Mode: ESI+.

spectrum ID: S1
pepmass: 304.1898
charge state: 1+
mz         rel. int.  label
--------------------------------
67.0546    151        C5H7+
81.0699    261        C6H9+
95.0853    292        C7H11+
124.0757   188        C7H10NO+
157.0651   138        C11H9O+
180.1015   999        C10H14NO2+
181.1045   219
245.1533   696        C16H21O2+ (loss of C2H5NO)
258.1853   356        C17H24NO+ (loss of CH2O2)
287.1634   446        C18H23O3+ (loss of NH3)
Assignment: Best ion formula, uncertain: C18H26NO3+. Possibly formed in the source. (p = 0.75). tR 251 s.

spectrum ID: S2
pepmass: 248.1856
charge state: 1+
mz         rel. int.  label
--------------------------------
74.0601    564        C3H8NO+
81.0701    67         C6H9+
84.0808    360        C5H10N+
86.0964    224        C5H12N+
95.0855    67         C7H11+
146.1172   178        C7H16NO2+
194.1539   148        C12H20NO+ (loss of 3 H2O)
212.1641   439        C12H22NO2+ (loss of 2 H2O)
230.1748   622        C12H24NO3+ (loss of H2O)
248.1855   999        C12H26NO4+ (precursor)
Assignment: C12H26NO4+; most likely C12H25NO4 as [M+H]+. No structure assigned. (p = 0.85). tR 130 s.

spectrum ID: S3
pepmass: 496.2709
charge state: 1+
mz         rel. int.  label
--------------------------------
126.0217   854        C2H8NO3S+
208.0637   324        C7H14NO4S+
227.1428   235        C16H19O+
235.1479   240        C18H19+
253.1583   208        C18H21O+
317.2260   258        C24H29+
335.2359   999        C24H31O+
353.2483   166        C24H33O2+
460.2486   263
478.2613   311        C26H40NO5S+ (loss of H2O)
Assignment: The ion is C26H42NO6S+. (p = 1.00). tR 210 s.

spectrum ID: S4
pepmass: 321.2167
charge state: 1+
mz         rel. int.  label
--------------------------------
70.0655    32         C4H8N+
84.0807    313        C5H10N+
85.0648    40         C5H9O+
86.0963    60         C5H12N+
126.0911   99         C7H12NO+
130.0862   197        C6H12NO2+
150.1275   262        C10H16N+
172.0967   44         C8H14NO3+
279.2063   35         C16H27N2O2+ (loss of C2H2O)
321.2168   999        C18H29N2O3+ (precursor)
Assignment: Best ion formula, uncertain: C18H29N2O3+. This ion alone may not settle the call. (p = 0.89). tR 161 s.

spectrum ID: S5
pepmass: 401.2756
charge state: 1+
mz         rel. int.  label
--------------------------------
69.0703    89         C5H9+
70.0654    431        C4H8N+
72.0810    281        C4H10N+
84.0808    559        C5H10N+
86.0964    999        C5H12N+
116.0702   121        C5H10NO2+
129.1020   136        C6H13N2O+
130.0857   99         C6H12NO2+
213.1593   101        C11H21N2O2+
357.1436   91
Assignment: C19H37N4O5+; most likely C19H36N4O5 as [M+H]+. No structure assigned. (p = 0.96). tR 152 s.

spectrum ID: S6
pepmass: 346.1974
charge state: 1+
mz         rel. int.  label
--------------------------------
70.0654    174        C4H8N+
72.0810    999        C4H10N+
84.0809    90         C5H10N+
86.0965    197        C5H12N+
118.0867   62         C5H12NO2+
129.1022   60         C6H13N2O+
150.0928   49
175.1186   72
217.1548   167        C10H21N2O3+
229.1183   157        C10H17N2O4+
Assignment: C15H28N3O6+; most likely C15H27N3O6 as [M+H]+. No structure assigned. Class: Carboxylic acids and derivatives. (p = 0.94). tR 74 s.

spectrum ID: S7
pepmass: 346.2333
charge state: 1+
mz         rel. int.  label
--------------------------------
84.0811    104        C5H10N+
86.0965    999        C5H12N+
150.0920   47         C9H12NO+
187.0573   94
199.1803   336        C11H23N2O+
211.8732   42
227.1755   61         C12H23N2O2+
273.9685   42
Assignment: C16H32N3O5+; most likely C16H31N3O5 as [M+H]+. No structure assigned. (p = 0.97). tR 95 s.

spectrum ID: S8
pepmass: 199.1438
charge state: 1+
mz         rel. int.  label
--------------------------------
55.0546    43         C4H7+
72.0810    999        C4H10N+
74.0966    358        C4H12N+
86.0965    110        C5H12N+
95.8634    22
100.0756   107        C5H10NO+ (loss of C5H9NO)
122.9819   20
171.1491   93         C9H19N2O+ (loss of CO)
176.9813   38
182.1174   33
Assignment: The ion is C10H19N2O2+. (p = 1.00). tR 106 s.

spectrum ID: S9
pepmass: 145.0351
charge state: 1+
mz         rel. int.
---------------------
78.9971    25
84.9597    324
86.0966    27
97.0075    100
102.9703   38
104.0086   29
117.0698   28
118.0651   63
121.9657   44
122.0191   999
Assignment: Unknown. tR 118 s.

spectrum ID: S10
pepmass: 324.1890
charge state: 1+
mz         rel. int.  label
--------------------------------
60.0561    70
70.0653    137        C4H8N+
84.0810    258        C5H10N+
110.0712   73         C5H8N3+
130.0864   142        C6H12NO2+
154.0836   185        C6H13NNaO2+
211.1051   590        C8H16N2NaO3+
236.1763   63         C13H22N3O+ (loss of CH5NaO3)
306.2072   199
324.1877   999        C14H27N3NaO4+ (precursor)
Assignment: C14H27N3NaO4+; most likely C14H27N3O4 as [M+Na]+. No structure assigned. (p = 0.93). tR 128 s.

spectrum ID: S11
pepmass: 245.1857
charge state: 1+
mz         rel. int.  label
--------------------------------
55.0547    51         C4H7+
69.0703    89
70.0652    146        C4H8N+
72.0809    999        C4H10N+
84.0808    45         C5H10N+
86.0964    637        C5H12N+
146.1174   571        C7H16NO2+ (loss of C5H9NO)
186.1488   84
199.1122   44
209.1293   107
Assignment: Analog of Valylproline (CC(C)C(N)C(=O)N1CCCC1C(=O)O); mass difference +30.0470, +C2H6. So [M+H]+ of C12H24N2O3. The scaffold is a hypothesis. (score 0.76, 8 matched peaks). tR 162 s.

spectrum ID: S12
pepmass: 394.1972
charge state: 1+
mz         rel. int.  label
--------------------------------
70.0654    147        C4H8N+
84.0808    125        C5H10N+
86.0964    963        C5H12N+
96.0444    189        C5H6NO+
116.0705   215        C5H10NO2+
120.0807   999        C8H10N+
233.1645   403        C14H21N2O+
251.1390   290        C13H19N2O3+
281.1139   165        C13H17N2O5+
394.1954   311        C19H28N3O6+ (precursor)
Assignment: C19H28N3O6+; most likely C19H27N3O6 as [M+H]+. No structure assigned. (p = 0.98). tR 133 s.
Possible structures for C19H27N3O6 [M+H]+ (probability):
  Ile-Phe-Asp, CCC(C)C(N)C(=O)NC(Cc1ccccc1)C(=O)NC(CC(=O)O)C(=O)O, p=51%
  Leu-Phe-Asp, CC(C)CC(N)C(=O)NC(Cc1ccccc1)C(=O)NC(CC(=O)O)C(=O)O, p=9%
  other, p=40%

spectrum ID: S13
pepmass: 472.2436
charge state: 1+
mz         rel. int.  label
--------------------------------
70.0656    32
84.0810    35
95.0854    45         C7H11+
107.0861   35
124.0755   44         C7H10NO+
144.1020   31
168.0651   31
180.1017   999        C10H14NO2+
303.1688   317
347.1595   306        C18H23N2O5+
Assignment: The ion is C25H34N3O6+. This ion alone may not settle the call. (p = 0.91). tR 226 s.

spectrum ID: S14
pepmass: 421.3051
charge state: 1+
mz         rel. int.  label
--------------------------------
67.0544    30
70.0655    76         C4H8N+
84.0808    779        C5H10N+
86.0965    81         C5H12N+
130.0860   212        C6H12NO2+
274.2167   190        C18H28NO+
292.2264   937        C18H30NO2+
293.2311   77
376.2859   157
421.3067   999        C24H41N2O4+ (precursor)
Assignment: Best ion formula, uncertain: C24H41N2O4+. (p = 0.73). tR 209 s.

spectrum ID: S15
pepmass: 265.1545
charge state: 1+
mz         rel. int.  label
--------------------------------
55.0547    56         C4H7+
72.0810    999        C4H10N+
84.0808    26
100.0755   178        C5H10NO+
107.0489   58         C7H7O+
118.0861   66         C5H12NO2+
120.0807   110        C8H10N+
166.0862   146        C9H12NO2+ (loss of C5H9NO)
204.1741   21
247.1327   20
Assignment: The ion is C14H21N2O3+. (p = 1.00). tR 169 s.

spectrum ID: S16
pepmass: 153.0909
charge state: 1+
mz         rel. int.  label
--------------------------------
71.9521    313
79.0543    536        C6H7+ (loss of C3H6O2)
81.0700    163        C6H9+ (loss of C3H4O2)
93.0698    545        C7H9+ (loss of C2H4O2)
107.0854   601        C8H11+ (loss of CH2O2)
111.0803   999        C7H11O+ (loss of C2H2O)
111.9682   243
125.0959   192        C8H13O+ (loss of CO)
135.0802   484        C9H11O+ (loss of H2O)
153.0909   693        C9H13O2+ (precursor)
Assignment: The ion is C9H13O2+. (p = 1.00). tR 195 s.

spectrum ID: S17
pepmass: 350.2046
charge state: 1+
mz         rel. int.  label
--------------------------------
70.0654    54         C4H8N+
84.0812    162        C5H10N+
138.0526   450        C5H9NNaO2+
140.0686   42         C5H11NNaO2+
154.0853   40         C8H12NO2+
172.0196   38
175.8145   41
253.1519   480        C11H22N2NaO3+ (loss of C5H7NO)
348.2611   38
350.2056   999        C16H29N3NaO4+ (precursor)
Assignment: C16H29N3NaO4+; most likely C16H29N3O4 as [M+Na]+. No structure assigned. (p = 0.96). tR 114 s.
Possible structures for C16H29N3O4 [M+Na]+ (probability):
  Val-Leu-Pro, CC(C)CC(NC(=O)C(N)C(C)C)C(=O)N1CCCC1C(=O)O, p=22%
  Val-Ile-Pro, CCC(C)C(NC(=O)C(N)C(C)C)C(=O)N1CCCC1C(=O)O, p=14%
  other, p=64%

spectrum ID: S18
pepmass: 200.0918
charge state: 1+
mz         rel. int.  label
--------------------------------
72.0810    265        C4H10N+
74.0966    518
82.0653    95         C5H8N+
86.0965    248        C5H12N+
100.0759   195        C5H10NO+
126.0914   330        C7H12NO+ (loss of C2H2O3)
139.0749   71         C8H11O2+ (loss of CH3NO2)
154.0861   999        C8H12NO2+ (loss of CH2O2)
176.9816   132
200.0913   232        C9H14NO4+ (precursor)
Assignment: The ion is C9H14NO4+. (p = 1.00). tR 53 s.
Possible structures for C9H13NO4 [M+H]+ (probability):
  1-(2-oxopropanoyl)piperidine-2-carboxylic acid, CC(=O)C(=O)N1CCCCC1C(=O)O, p=24%
  1-(2-oxobutanoyl)pyrrolidine-2-carboxylic acid, CCC(=O)C(=O)N1CCCC1C(=O)O, p=6%
  other, p=70%

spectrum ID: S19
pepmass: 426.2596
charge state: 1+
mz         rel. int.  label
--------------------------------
70.0655    62         C4H8N+
83.0608    31         C4H7N2+
84.0809    96         C5H10N+
86.0965    80         C5H12N+
95.0604    98         C5H7N2+
110.0712   541        C5H8N3+
112.0868   50         C5H10N3+
156.0766   201        C6H10N3O2+
380.2546   236        C20H34N3O4+ (loss of CH2O2)
426.2591   999        C21H36N3O6+ (precursor)
Assignment: Ion C21H36N3O6+; neutral C21H35N3O6, RDBE 6; structure open. tR 182 s.

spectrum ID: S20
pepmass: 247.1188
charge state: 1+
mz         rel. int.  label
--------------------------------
72.0810    114        C4H10N+
82.1067    64
84.0810    103        C5H10N+
86.0964    98
114.0547   58         C5H8NO2+
120.0804   117        C8H10N+
134.0471   53         C7H6N2O+•
156.0804   230        C11H10N+ (loss of CH5N3O2)
175.0734   79         C9H9N3O+•
247.1185   999        C12H15N4O2+ (precursor)
Assignment: The ion is best explained as C12H15N4O2+. tR 83 s.

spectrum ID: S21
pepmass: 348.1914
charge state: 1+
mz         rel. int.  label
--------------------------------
95.0603    383        C5H7N2+
136.0615   142
162.1024   98         C9H12N3+
174.1024   374        C10H12N3+
186.1273   114        C13H16N+
268.1804   421        C17H22N3+ (loss of CH4O4)
285.1117   89
286.1907   474        C17H24N3O+ (loss of CH2O3)
304.2012   999        C17H26N3O2+ (loss of CO2)
348.1883   149        C18H26N3O4+ (precursor)
Assignment: C18H26N3O4+ fits the precursor and fragments; [M+H]+ of C18H25N3O4. Structure not assigned. tR 197 s.

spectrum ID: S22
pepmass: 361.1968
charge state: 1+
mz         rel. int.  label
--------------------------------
70.0654    71         C4H8N+
84.0808    129        C5H10N+
116.0704   166        C5H10NO2+
164.1072   230        C10H14NO+
182.1172   76         C10H16NO2+
200.1279   999        C10H18NO3+
218.1389   181        C10H20NO4+
307.1641   616        C16H23N2O4+ (loss of 3 H2O)
325.1747   339        C16H25N2O5+ (loss of 2 H2O)
343.1869   70         C16H27N2O6+ (loss of H2O)
Assignment: C16H29N2O7+; most likely C16H28N2O7 as [M+H]+. No structure assigned. (p = 0.78). tR 69 s.

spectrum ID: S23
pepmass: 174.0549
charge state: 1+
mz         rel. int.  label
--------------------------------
70.0655    56
84.0810    105
86.0059    38
122.0188   58
128.0702   31
131.0855   44
132.0810   46
146.0599   999        C9H8NO+ (loss of CO)
150.0144   35
174.0547   600        C10H8NO2+ (precursor)
Assignment: The ion is C10H8NO2+. (p = 1.00). tR 70 s.
Possible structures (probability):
  (2-oxo-2,3-dihydro-1H-indol-3-yl)acetic acid, O=C(O)CC1C(O)=Nc2ccccc21 as [M+H-H2O]+, p=26%
  N-Phenylmaleimide, O=C1C=CC(=O)N1c1ccccc1 as [M+H]+, p=4%
  other, p=70%

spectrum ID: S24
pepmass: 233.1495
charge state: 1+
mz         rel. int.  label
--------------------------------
67.0544    114        C5H7+
74.0602    999        C3H8NO+
81.0699    416        C6H9+
84.9597    275
86.0964    269        C5H12N+
121.0652   117        C8H9O+
132.1016   343        C6H14NO2+
158.9278   112
176.9392   122
187.1438   285        C9H19N2O2+ (loss of CH2O2)
Assignment: C10H21N2O4+; most likely C10H20N2O4 as [M+H]+. No structure assigned. Class: Carboxylic acids and derivatives. (p = 0.98). tR 78 s.

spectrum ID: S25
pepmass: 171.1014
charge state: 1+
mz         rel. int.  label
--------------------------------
55.0547    999        C4H7+
72.0446    558
79.0542    212        C6H7+ (loss of C3H8O3)
83.0856    609        C6H11+ (loss of C3H4O3)
89.0709    632
97.1011    683        C7H13+ (loss of C2H2O3)
107.0853   239        C8H11+ (loss of CH2O2 + H2O)
130.9661   357
143.0853   182
148.9769   532
Assignment: The ion is C9H15O3+. (p = 1.00). tR 194 s.

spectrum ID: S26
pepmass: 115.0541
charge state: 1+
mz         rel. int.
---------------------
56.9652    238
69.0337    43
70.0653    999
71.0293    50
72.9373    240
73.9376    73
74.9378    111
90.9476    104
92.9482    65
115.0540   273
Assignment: Not annotated. tR 161 s.

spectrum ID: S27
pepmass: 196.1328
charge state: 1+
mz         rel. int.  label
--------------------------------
70.0653    999        C4H8N+
72.9373    76
81.0700    136        C6H9+
93.0695    50         C7H9+
95.0854    41         C7H11+
113.9636   422
131.9740   178
135.1165   73         C10H15+ (loss of CH3NO2)
168.1386   34
196.1331   54         C11H18NO2+ (precursor)
Assignment: The ion is C11H18NO2+. (p = 0.99). tR 213 s.
Possible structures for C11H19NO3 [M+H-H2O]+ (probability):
  1-(4-methylpentanoyl)pyrrolidine-2-carboxylic acid, CC(C)CCC(=O)N1CCCC1C(=O)O (in silico), p=8%
  1-hexanoylpyrrolidine-2-carboxylic acid, CCCCCC(=O)N1CCCC1C(=O)O, p=6%
  other, p=86%

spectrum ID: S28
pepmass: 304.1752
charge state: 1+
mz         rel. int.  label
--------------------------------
84.0811    102        C5H10N+
86.0963    85         C5H12N+
99.0804    999        C6H11O+
111.0446   79         C6H7O2+
127.0757   149        C7H11O2+
129.0551   90         C6H9O3+
144.1022   429        C7H14NO2+
159.1013   644        C8H15O3+
224.9552   71
272.1478   106
Assignment: The ion is C14H26NO6+. (p = 0.98). tR 79 s.

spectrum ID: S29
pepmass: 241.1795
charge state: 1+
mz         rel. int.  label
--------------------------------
81.0700    548        C6H9+
93.0698    632        C7H9+
95.0853    678        C7H11+
107.0852   410        C8H11+
109.1010   348        C8H13+
121.1010   999        C9H13+
135.1165   410        C10H15+
177.1635   763        C13H21+ (loss of CH2O2 + H2O)
187.1477   341        C14H19+ (loss of 3 H2O)
205.1583   459        C14H21O+ (loss of 2 H2O)
Assignment: The ion is C14H25O3+. (p = 0.99). tR 208 s.

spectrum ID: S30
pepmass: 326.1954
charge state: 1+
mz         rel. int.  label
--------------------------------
55.0548    44         C4H7+
70.0655    100        C4H8N+
72.0812    48         C4H10N+
84.0810    119        C5H10N+
86.0967    94         C5H12N+
89.0600    39
208.1339   51         C12H18NO2+
226.1444   90         C12H20NO3+
308.1885   36
326.1962   999        C17H28NO5+ (precursor)
Assignment: Best ion formula, uncertain: C17H28NO5+. (p = 0.69). tR 158 s.

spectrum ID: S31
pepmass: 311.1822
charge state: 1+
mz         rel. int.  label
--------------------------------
84.0808    24         C5H10N+
87.0439    16         C4H7O2+
134.0961   56         C9H12N+
167.0697   18         C9H11O3+
180.0649   17         C9H10NO3+
197.1275   23         C10H17N2O2+
263.1612   106        C12H19N6O+ (loss of CH4O2)
293.1083   16
293.1715   184        C13H21N6O2+ (loss of H2O)
311.1813   999        C13H23N6O3+ (precursor)
Assignment: Ion C13H23N6O3+; neutral C13H22N6O3, RDBE 6; structure open. tR 154 s.

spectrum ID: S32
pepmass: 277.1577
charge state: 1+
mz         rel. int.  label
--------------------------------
61.0110    19         C2H5S+
70.0654    502        C4H8N+
84.0808    42         C5H10N+
86.0964    36         C5H12N+
118.0683   999        C5H12NS+
119.0716   16
120.0809   41         C8H10N+
129.1021   11
229.1538   11         C11H21N2O3+ (loss of CH4S)
277.1570   150        C12H25N2O3S+ (precursor)
Assignment: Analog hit: Met-Leu | CSCCC(N)C(=O)NC(CC(C)C)C(=O)O | [M+H]+ | delta +14.0157 | +CH2. Likely C12H24N2O3S, observed as [M+H]+. Likely change: one more CH2 (methylated form or homolog). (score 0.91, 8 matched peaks). tR 125 s.

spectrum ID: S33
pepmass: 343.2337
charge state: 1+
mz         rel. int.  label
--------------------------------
70.0654    88         C4H8N+
84.0809    49         C5H10N+
100.1118   145        C6H14N+
116.0705   72         C5H10NO2+
126.1276   266        C8H16N+
158.0812   200        C7H12NO3+
239.0946   82
325.2230   999        C16H29N4O3+ (loss of H2O)
326.2270   81
343.2378   299        C16H31N4O4+ (precursor)
Assignment: Formula only (level 4): C16H30N4O4, [M+H]+. tR 186 s.

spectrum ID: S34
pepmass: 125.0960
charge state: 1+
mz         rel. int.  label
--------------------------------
55.0183    136        C3H3O+ (loss of C5H10)
55.0547    752        C4H7+ (loss of C4H6O)
67.0545    161        C5H7+ (loss of C3H6O)
69.0702    210        C5H9+ (loss of C3H4O)
79.0544    252        C6H7+ (loss of C2H6O)
81.0700    440        C6H9+ (loss of C2H4O)
84.9597    298
97.1011    372        C7H13+ (loss of CO)
107.0855   195        C8H11+ (loss of H2O)
125.0960   999        C8H13O+ (precursor)
Assignment: The ion is C8H13O+. (p = 1.00). tR 194 s.

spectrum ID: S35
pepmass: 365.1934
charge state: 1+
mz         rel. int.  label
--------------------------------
145.1011   34         C11H13+
159.1165   32         C12H15+
193.0829   72         C9H14NaO3+
195.0988   344        C9H16NaO3+
263.1617   134        C14H24NaO3+
303.1922   130        C17H28NaO3+ (loss of CH2O3)
321.2030   113        C17H30NaO4+ (loss of CO2)
329.2115   29
347.1822   124        C18H28NaO5+ (loss of H2O)
365.1931   999        C18H30NaO6+ (precursor)
Assignment: C18H30NaO6+; most likely C18H30O6 as [M+Na]+. No structure assigned. (p = 0.93). tR 244 s.

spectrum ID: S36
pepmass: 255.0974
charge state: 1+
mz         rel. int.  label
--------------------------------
70.0655    616        C4H8N+
84.0810    320        C5H10N+
116.0705   375        C5H10NO2+
120.0808   809        C8H10N+
134.0963   89         C9H12N+
147.0912   442        C9H11N2+
148.0759   261        C9H10NO+
164.0705   984        C9H10NO2+ (loss of C2H5NO3)
191.0813   999        C10H11N2O2+ (loss of CH2O2 + H2O)
209.0923   214        C10H13N2O3+ (loss of CH2O2)
Assignment: The ion is C11H15N2O5+. Class: Carboxylic acids and derivatives. (p = 0.99). tR 64 s.

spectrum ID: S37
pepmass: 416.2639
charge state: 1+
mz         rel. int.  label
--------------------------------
97.1013    68         C7H13+
125.0963   109        C8H13O+
130.0498   240        C5H8NO3+
138.0920   66         C8H12NO+
174.1492   131        C9H20NO2+
182.1538   256        C11H20NO+
380.2439   235        C21H34NO5+ (loss of 2 H2O)
398.2528   999        C21H36NO6+ (loss of H2O)
399.2571   111
416.2646   355        C21H38NO7+ (precursor)
Assignment: Best ion formula, uncertain: C21H38NO7+. (p = 0.50). tR 236 s.

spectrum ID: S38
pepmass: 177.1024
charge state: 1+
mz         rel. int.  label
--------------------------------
56.9652    34
89.0599    36
119.0492   102        C8H7O+ (loss of C2H6N2)
120.0807   999        C8H10N+ (loss of C2H3NO)
128.9505   49
132.0810   47         C9H10N+ (loss of CH3NO)
149.0123   51
149.0595   38
150.0549   31
177.1025   39         C10H13N2O+ (precursor)
Assignment: The ion is C10H13N2O+. Possibly formed in the source. (p = 0.96). tR 52 s.

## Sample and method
Source: Mus musculus
Mass spectrometer: Q Exactive
Preparation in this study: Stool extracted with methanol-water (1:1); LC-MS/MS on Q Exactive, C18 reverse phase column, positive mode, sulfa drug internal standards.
Sample metadata: method: C18 reverse phase, positive mode, Q Exactive; extract: methanol-water (1:1); time: necropsy; latitude and longitude as deposited: 42.06 N, 87.67 W; sleep: sleep deprivation; treatment: BBS (control); strain: C57BL/6N; material: stool
Title: ONR Primary - Stool
